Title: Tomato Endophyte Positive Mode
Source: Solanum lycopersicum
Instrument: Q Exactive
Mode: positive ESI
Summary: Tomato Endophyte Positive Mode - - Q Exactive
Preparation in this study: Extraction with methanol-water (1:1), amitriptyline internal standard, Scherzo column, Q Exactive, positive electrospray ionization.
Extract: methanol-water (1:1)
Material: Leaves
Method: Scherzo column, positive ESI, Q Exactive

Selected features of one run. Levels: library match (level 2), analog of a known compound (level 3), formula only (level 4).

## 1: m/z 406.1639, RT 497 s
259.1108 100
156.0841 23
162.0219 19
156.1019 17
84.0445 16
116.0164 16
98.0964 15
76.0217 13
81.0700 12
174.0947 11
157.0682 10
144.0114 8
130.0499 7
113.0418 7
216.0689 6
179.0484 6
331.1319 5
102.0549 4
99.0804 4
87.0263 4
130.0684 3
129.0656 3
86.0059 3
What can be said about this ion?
Fragment formulas: 259.1108 C11H19N2O3S+, 162.0219 C5H8NO3S+, 156.0841 C8H14NS+. Likely formula C16H27N3O7S ([M+H]+, ion C16H28N3O7S+). Class: Carboxylic acids and derivatives. Confidence 0.92.
Ranked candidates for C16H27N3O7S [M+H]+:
  CCCC(CC=O)SCC(NC(=O)CCC(N)C(=O)O)C(=O)NCC(=O)O (37%)
  none of these (63%)

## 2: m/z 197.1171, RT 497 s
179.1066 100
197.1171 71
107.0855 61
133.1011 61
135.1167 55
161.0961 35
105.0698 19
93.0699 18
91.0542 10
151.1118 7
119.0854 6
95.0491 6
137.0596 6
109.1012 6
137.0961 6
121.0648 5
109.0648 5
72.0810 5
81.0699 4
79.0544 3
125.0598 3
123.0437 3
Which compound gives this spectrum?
Main product ions: 179.1066 C11H15O2+, 107.0855 C8H11+. [M+H]+, C11H16O3, CC1(C)CC(O)CC2(C)OC(=O)C=C12, Loliolide [level 2] A positional isomer or stereoisomer could give the same spectrum.

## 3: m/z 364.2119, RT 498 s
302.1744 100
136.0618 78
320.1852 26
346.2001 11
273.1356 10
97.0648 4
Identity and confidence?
Peaks explained: 320.1852 C18H26NO4+, 302.1744 C18H24NO3+. Composition C20H30NO5+; not identified further. Confidence 0.95.

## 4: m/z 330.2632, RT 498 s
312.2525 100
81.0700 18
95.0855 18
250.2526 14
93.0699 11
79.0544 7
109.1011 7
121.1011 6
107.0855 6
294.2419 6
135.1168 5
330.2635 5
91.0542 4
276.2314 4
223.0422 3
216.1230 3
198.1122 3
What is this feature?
Peaks explained: 312.2525 C18H34NO3+, 95.0855 C7H11+, 81.0700 C6H9+. Likely formula C18H35NO4 ([M+H]+, ion C18H36NO4+). Confidence 0.84.
Ranked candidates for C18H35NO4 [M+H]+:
  CC(O)C1CCC(CCCCCCCCCC(O)CC(=O)O)N1 (8%)
  CC1NC(CCCCCCCCCC(O)CC(=O)O)CCC1O (6%)
  none of these (86%)

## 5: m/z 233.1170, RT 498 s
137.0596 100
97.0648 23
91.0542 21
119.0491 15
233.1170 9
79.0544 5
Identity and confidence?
Fragments: 137.0596 C8H9O2+, 119.0491 C8H7O+, 97.0648 C6H9O+, 91.0542 C7H7+. Composition C14H17O3+; not identified further. Confidence 1.00.

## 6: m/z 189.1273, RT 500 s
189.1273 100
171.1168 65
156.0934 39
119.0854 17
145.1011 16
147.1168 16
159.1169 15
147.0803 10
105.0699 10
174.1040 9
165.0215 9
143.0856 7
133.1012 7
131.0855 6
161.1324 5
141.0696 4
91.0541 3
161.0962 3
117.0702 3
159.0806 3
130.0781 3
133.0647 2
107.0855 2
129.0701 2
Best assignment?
Composition C13H17O+; not identified further. Confidence 1.00.

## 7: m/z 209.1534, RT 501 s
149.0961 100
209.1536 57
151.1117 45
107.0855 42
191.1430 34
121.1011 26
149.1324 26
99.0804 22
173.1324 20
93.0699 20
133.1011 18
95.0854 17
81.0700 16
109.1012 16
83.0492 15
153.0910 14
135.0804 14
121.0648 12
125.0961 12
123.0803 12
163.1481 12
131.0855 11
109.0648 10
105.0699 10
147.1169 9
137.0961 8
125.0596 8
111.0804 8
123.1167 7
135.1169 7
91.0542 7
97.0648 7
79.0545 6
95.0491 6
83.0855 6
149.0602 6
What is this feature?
Fragments: 191.1430 C13H19O+, 151.1117 C10H15O+, 149.1324 C11H17+, 149.0961 C10H13O+, 121.1011 C9H13+, 107.0855 C8H11+. Composition C13H21O2+; not identified further. Confidence 1.00.

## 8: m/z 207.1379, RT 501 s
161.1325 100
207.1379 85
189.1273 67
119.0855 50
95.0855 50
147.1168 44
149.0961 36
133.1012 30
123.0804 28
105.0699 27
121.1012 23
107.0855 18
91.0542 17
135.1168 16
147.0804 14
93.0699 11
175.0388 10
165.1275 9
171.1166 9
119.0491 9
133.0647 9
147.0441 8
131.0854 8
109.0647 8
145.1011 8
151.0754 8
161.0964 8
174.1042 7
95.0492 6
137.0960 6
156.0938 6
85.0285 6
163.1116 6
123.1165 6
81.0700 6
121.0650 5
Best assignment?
Peaks explained: 189.1273 C13H17O+, 161.1325 C12H17+. Composition C13H19O2+; not identified further. Confidence 1.00.

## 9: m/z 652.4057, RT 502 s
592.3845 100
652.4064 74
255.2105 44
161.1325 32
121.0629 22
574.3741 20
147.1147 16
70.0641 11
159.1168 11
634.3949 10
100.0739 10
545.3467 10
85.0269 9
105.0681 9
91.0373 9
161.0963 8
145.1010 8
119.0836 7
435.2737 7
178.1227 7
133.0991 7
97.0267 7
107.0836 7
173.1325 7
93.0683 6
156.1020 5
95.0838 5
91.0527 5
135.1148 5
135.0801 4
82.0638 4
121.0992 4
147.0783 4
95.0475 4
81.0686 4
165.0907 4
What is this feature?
Fragment formulas: 592.3845 C33H54NO8+, 574.3741 C33H52NO7+, 255.2105 C19H27+, 161.1325 C12H17+. Likely formula C35H57NO10 ([M+H]+, ion C35H58NO10+). Class: Steroids and steroid derivatives. Confidence 0.94.
Ranked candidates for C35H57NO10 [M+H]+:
  CC(=O)OC1CC(CO)CNC12OC1CC3C4CCC5CC(OC6OC(CO)C(O)C(O)C6O)CCC5(C)C4CCC3(C)C1C2C (in silico) (11%)
  none of these (89%)

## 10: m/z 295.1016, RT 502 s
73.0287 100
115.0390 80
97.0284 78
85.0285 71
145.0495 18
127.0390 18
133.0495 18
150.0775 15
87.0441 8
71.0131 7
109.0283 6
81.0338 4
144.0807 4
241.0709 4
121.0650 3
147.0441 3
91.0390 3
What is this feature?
Composition C11H19O9+; not identified further. Confidence 1.00.

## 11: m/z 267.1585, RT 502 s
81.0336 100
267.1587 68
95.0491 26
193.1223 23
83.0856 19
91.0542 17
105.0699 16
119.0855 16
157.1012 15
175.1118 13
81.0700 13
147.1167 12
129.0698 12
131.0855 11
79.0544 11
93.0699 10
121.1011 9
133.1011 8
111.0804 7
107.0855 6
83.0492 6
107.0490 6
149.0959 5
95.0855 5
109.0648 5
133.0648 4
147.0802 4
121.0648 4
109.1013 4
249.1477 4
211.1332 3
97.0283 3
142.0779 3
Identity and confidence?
Assigned ions: 193.1223 C12H17O2+, 95.0491 C6H7O+, 81.0336 C5H5O+. Composition C15H23O4+; not identified further. Confidence 0.99.

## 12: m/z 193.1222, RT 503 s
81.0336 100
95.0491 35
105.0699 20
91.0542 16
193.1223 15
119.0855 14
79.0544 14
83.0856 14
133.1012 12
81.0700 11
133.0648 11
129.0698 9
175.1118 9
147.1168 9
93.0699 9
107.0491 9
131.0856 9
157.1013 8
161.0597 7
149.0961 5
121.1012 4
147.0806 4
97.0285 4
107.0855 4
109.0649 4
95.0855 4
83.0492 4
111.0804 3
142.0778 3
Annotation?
Fragment formulas: 105.0699 C8H9+, 95.0491 C6H7O+, 91.0542 C7H7+, 81.0336 C5H5O+. Composition C12H17O2+; not identified further. May be an in-source fragment. Confidence 1.00.

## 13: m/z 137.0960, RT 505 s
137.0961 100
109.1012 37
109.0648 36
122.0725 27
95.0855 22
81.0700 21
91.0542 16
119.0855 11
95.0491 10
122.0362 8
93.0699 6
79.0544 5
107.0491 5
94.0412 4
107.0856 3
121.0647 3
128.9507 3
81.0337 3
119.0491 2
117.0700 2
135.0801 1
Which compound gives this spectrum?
Composition C9H13O+; not identified further. Confidence 1.00.
Ranked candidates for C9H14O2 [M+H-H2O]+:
  Levodione, CC1CC(=O)CC(C)(C)C1=O (5%)
  6-hydroxy-4,4,6-trimethylcyclohex-2-en-1-one, CC1(C)C=CC(=O)C(C)(O)C1 (5%)
  none of these (90%)

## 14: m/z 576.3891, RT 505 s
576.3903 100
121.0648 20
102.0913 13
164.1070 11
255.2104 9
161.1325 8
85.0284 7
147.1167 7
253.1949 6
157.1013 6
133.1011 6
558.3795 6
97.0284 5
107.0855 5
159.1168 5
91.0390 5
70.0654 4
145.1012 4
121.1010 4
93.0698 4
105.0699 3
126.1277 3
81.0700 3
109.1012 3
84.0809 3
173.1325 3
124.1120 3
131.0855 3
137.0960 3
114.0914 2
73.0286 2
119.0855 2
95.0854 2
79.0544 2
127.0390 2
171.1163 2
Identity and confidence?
Composition C33H54NO7+; not identified further. Class: Steroids and steroid derivatives. Confidence 0.99.

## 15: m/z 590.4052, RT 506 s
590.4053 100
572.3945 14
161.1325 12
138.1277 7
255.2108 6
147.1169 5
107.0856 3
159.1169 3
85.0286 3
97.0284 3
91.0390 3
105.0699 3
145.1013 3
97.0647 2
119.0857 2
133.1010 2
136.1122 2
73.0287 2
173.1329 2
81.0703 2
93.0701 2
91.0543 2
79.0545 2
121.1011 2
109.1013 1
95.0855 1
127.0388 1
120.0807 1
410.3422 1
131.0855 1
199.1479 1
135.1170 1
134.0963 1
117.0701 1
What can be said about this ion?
Fragment formulas: 572.3945 C34H54NO6+, 255.2108 C19H27+, 161.1325 C12H17+, 138.1277 C9H16N+. Composition C34H56NO7+; not identified further. Confidence 1.00.

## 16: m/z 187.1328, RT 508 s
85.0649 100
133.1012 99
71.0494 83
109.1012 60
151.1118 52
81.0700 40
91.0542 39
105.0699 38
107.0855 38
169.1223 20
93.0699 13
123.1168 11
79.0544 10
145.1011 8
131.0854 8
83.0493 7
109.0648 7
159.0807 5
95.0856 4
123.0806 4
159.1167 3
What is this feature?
Main product ions: 133.1012 C10H13+, 85.0649 C5H9O+. Composition C10H19O3+; not identified further. Confidence 0.94.

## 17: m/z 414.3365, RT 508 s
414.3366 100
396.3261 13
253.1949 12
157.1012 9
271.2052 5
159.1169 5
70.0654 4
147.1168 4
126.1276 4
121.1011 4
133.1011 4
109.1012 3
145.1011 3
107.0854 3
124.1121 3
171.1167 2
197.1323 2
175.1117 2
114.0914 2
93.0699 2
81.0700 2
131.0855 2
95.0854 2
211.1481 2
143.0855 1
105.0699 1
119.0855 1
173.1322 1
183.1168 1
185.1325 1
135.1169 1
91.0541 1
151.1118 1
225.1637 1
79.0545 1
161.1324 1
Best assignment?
Losses: H2O (water) to 396.3261. Neutral formula C27H43NO2 ([M+H]+); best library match Solasodine, SMILES C1NC2(CCC1C)OC1CC3C4CC=C5CC(O)CCC5(C)C4CCC3(C)C1C2C.

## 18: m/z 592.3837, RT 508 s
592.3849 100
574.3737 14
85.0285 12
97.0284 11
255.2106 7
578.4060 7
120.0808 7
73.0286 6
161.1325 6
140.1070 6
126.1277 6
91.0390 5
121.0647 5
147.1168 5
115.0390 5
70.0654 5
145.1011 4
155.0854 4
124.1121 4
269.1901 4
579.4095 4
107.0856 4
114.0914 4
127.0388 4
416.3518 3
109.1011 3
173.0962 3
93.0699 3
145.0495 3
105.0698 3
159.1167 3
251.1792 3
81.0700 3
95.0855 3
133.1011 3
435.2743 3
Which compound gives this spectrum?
Main product ions: 574.3737 C33H52NO7+, 255.2106 C19H27+, 120.0808 C8H10N+, 97.0284 C5H5O2+, 85.0285 C4H5O2+, 73.0286 C3H5O2+. Composition C33H54NO8+; not identified further. Confidence 0.98.
